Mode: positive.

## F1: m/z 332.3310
strong (>30%): 91.0542 [C7H7+] 332.3312 [C23H42N+ precursor]
medium (5-30%): 240.2683 [C16H34N+ (loss of C7H8)]
Annotation: Composition C23H42N+; not identified further. Observed at 756 s.

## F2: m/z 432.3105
strong (>30%): 414.2997 [C26H40NO3+ (loss of H2O)] 432.3103 [C26H42NO4+ precursor]
medium (5-30%): 93.0698 [C7H9+] 95.0488 [C6H7O+] 95.0855 [C7H11+] 98.0962 [C6H12N+] 99.0803 [C6H11O+] 107.0851 [C8H11+] 109.1010 [C8H13+] 119.0856 [C9H11+] 121.1013 [C9H13+] 133.1012 [C10H13+] 135.1168 [C10H15+] 145.1012 [C11H13+] 147.0801 [C10H11O+] 147.1163 [C11H15+] 149.0959 [C10H13O+] 149.1326 [C11H17+] 151.1118 [C10H15O+] 161.1324 [C12H17+] 163.1114 [C11H15O+] 189.1636 [C14H21+] 192.1379 [C12H18NO+] 199.1482 [C15H19+] 213.1628 [C16H21+] 273.2204 [C19H29O+ (loss of C7H13NO3)] 320.2570 396.2895 [C26H38NO2+ (loss of 2 H2O)]
Annotation: Composition C26H42NO4+; not identified further. Observed at 685 s.

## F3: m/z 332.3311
strong (>30%): 91.0541 [C7H7+] 332.3309 [C23H42N+ precursor]
medium (5-30%): 240.2681 [C16H34N+ (loss of C7H8)]
Annotation: Composition C23H42N+; not identified further. Observed at 745 s.

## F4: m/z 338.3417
strong (>30%): 83.0856 [C6H11+] 95.0855 [C7H11+] 97.1012 [C7H13+] 303.3042 [C22H39+ (loss of H2O + NH3)] 321.3148 [C22H41O+ (loss of NH3)] 338.3416 [C22H44NO+ precursor]
medium (5-30%): 81.0701 [C6H9+] 85.1012 [C6H13+] 86.0603 [C4H8NO+] 93.0698 [C7H9+] 97.0645 [C6H9O+] 100.0757 [C5H10NO+] 107.0855 [C8H11+] 109.1012 [C8H13+] 111.0804 [C7H11O+] 111.1170 [C8H15+] 114.0912 [C6H12NO+] 121.1011 [C9H13+] 123.1164 [C9H15+] 125.0959 [C8H13O+] 125.1326 [C9H17+] 128.1069 [C7H14NO+] 135.1165 [C10H15+] 139.1116 [C9H15O+ (loss of C13H29N)] 149.1324 [C11H17+ (loss of C11H27NO)] 153.1273 [C10H17O+ (loss of C12H27N)] 156.1385 [C9H18NO+ (loss of C13H26)] 163.1484 [C12H19+ (loss of C10H25NO)]
Annotation: Likely formula C22H43NO ([M+H]+, ion C22H44NO+). Observed at 759 s.

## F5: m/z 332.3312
strong (>30%): 91.0541 [C7H7+] 332.3321 [C23H42N+ precursor]
medium (5-30%): 240.2682 [C16H34N+ (loss of C7H8)]
weak (<5%): 136.1122 [C9H14N+ (loss of C14H28)]
Annotation: Composition C23H42N+; not identified further. Observed at 703 s.

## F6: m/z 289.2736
strong (>30%): 85.1012 [C6H13+] 89.0597 107.0702 [C4H11O3+ (loss of C13H26)]
medium (5-30%): 130.0864
Annotation: Likely formula C17H36O3 ([M+H]+, ion C17H37O3+). Observed at 669 s.

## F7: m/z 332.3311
strong (>30%): 91.0541 [C7H7+] 332.3315 [C23H42N+ precursor]
medium (5-30%): 240.2684 [C16H34N+ (loss of C7H8)]
weak (<5%): 136.1124 [C9H14N+ (loss of C14H28)]
Annotation: [M]+ of C23H42N: Benzyl-dimethyl-tetradecylammonium, CCCCCCCCCCCCCC[N+](C)(C)Cc1ccccc1, or an isomer much like it. Likely class: Benzene and substituted derivatives. Observed at 708 s.
Structure candidates for C23H42N [M]+, most likely first: Benzyl-dimethyl-tetradecylammonium, CCCCCCCCCCCCCC[N+](C)(C)Cc1ccccc1 97% | not listed 3%

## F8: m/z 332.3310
strong (>30%): 91.0541 [C7H7+] 332.3313 [C23H42N+ precursor]
medium (5-30%): 240.2684 [C16H34N+ (loss of C7H8)]
Annotation: Composition C23H42N+; not identified further. Likely class: Benzene and substituted derivatives. Observed at 724 s.

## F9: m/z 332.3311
strong (>30%): 91.0541 [C7H7+] 332.3315 [C23H42N+ precursor]
medium (5-30%): 240.2683 [C16H34N+ (loss of C7H8)]
Annotation: Composition C23H42N+; not identified further. Observed at 719 s.

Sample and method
Source given for the study: environmental samples
MS platform: Q Exactive
Preparation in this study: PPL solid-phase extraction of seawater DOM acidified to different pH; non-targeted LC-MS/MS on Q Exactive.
Material: seawater dissolved organic matter
Treatment: sample pH 5 before extraction
Setting: coastal pier, seawater
Extract: PPL solid-phase extraction at pH 5
Title: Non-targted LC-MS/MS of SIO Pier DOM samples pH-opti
